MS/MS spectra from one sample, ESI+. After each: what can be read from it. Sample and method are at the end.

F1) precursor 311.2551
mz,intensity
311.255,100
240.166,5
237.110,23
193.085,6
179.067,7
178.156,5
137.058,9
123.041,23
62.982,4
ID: No confident match or formula. Observed at 6.3 min.

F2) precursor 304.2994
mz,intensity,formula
304.300,100,precursor
277.207,5,
212.237,19,C14H30N+
193.198,5,
91.054,58,C7H7+
69.070,6,C5H9+
69.066,5,
58.066,14,C3H8N+
ID: [M]+ of C21H38N: Benzododecinium, CCCCCCCCCCCC[N+](C)(C)Cc1ccccc1, or an isomer much like it. Likely class: Benzene and substituted derivatives. Estimated probability 0.95. Observed at 6.3 min.
Chance of each structure for C21H38N [M]+: Benzododecinium, CCCCCCCCCCCC[N+](C)(C)Cc1ccccc1 (95%) | not listed (5%)

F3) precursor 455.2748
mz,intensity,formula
313.273,6,C19H37O3+
229.047,8,C6H14O7P+
173.021,13,C3H10O6P+
155.010,100,C3H8O5P+
123.042,9,
111.116,9,C8H15+
98.984,33,H4O4P+
97.101,7,C7H13+
71.086,8,C5H11+
69.070,6,C5H9+
ID: C21H44O8P+; most likely C21H43O8P as [M+H]+. No structure assigned. Estimated probability 0.95. Observed at 6.2 min.

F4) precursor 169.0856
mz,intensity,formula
169.085,12,precursor
127.075,15,C7H11O2+
123.080,45,C8H11O+
111.044,23,C6H7O2+
109.065,100,C7H9O+
84.960,14,
81.070,56,C6H9+
ID: C9H13O3+; most likely C9H12O3 as [M+H]+. No structure assigned. Estimated probability 0.88. Observed at 6.5 min.
Chance of each structure for C9H12O3 [M+H]+: 3-methyl-2-(3-oxobutyl)-2H-furan-5-one, CC(=O)CCC1OC(=O)C=C1C (18%) | 3,5-dimethyl-5-(2-oxopropyl)furan-2-one, CC(=O)CC1(C)C=C(C)C(=O)O1 (14%) | CC(=O)CCC1=C(C)COC1=O (in silico) (7%) | CC(=O)CC1OC(=O)C(C)=C1C (in silico) (3%) | not listed (58%)

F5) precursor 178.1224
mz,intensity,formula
178.122,100,precursor
172.952,23,
159.117,10,
137.096,23,C9H13O+
121.101,11,C9H13+
119.049,45,C8H7O+
107.086,12,C8H11+
95.085,14,C7H11+
91.054,14,C7H7+
58.066,20,C3H8N+
ID: Composition C11H16NO+; not identified further. Estimated probability 0.98. Observed at 6.5 min.

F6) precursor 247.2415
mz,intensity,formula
247.242,100,precursor
163.148,25,C12H19+
149.132,40,C11H17+
135.117,48,C10H15+
124.087,27,
121.101,53,C9H13+
107.085,29,C8H11+
95.085,37,C7H11+
93.070,28,C7H9+
81.070,35,C6H9+
ID: Composition C18H31+; not identified further. Estimated probability 1.00. Observed at 6.8 min.

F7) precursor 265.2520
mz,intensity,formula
265.252,100,precursor
247.242,50,C18H31+
135.116,29,C10H15+
121.101,36,C9H13+
109.101,41,C8H13+
97.101,43,C7H13+
95.085,55,C7H11+
83.086,52,C6H11+
81.070,53,C6H9+
69.070,69,C5H9+
ID: FA 18:1, C18H34O2, [M+H-H2O]+ (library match). Belongs to fatty acid. Observed at 6.8 min.

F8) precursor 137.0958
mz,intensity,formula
137.096,100,precursor
128.951,41,
109.101,26,C8H13+
109.064,9,C7H9O+
95.085,50,C7H11+
95.049,10,C6H7O+
81.070,37,C6H9+
72.937,9,
67.054,23,C5H7+
55.935,32,
ID: Composition C9H13O+; not identified further. Estimated probability 1.00. Observed at 6.4 min.

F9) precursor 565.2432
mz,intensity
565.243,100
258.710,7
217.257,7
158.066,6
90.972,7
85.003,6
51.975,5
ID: Unknown. Observed at 6.8 min.

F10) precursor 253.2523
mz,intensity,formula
253.252,51,precursor
109.101,64,C8H13+
97.101,42,C7H13+
95.086,100,C7H11+
83.086,53,C6H11+
81.070,80,C6H9+
71.049,35,C4H7O+
69.070,42,C5H9+
67.055,33,C5H7+
55.055,30,C4H7+
ID: Composition C17H33O+; not identified further. Estimated probability 1.00. Observed at 6.3 min.

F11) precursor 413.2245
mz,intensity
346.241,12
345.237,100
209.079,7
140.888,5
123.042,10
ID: Not annotated. Observed at 6.8 min.

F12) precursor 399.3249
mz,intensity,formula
399.325,100,precursor
215.179,22,C16H23+
149.132,22,C11H17+
147.116,21,C11H15+
135.116,21,C10H15+
121.101,22,C9H13+
109.101,28,C8H13+
107.085,21,C8H11+
95.085,32,C7H11+
81.070,26,C6H9+
ID: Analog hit: ChenoDeoxyCholic acid | CC(CCC(=O)O)C1CCC2C3C(O)CC4CC(O)CCC4(C)C3CCC12C | [M+H-2H2O]+ | delta +42.0470 | +C3H6. Ion formula C27H43O2+. Treat the relationship as a lead only. Observed at 6.8 min.

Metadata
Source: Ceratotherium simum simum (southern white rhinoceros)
MS platform: Q Exactive
Sex: female
Extract: methanol-water (1:1)
Health: healthy
Setting: zoo
Latitude and longitude as deposited: 32.88 N, 117.23 W
Method: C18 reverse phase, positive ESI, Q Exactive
Material: feces
Study: SD Zoo - Rhino fecal samples 2019
Tags: Rhino, fecal
Repository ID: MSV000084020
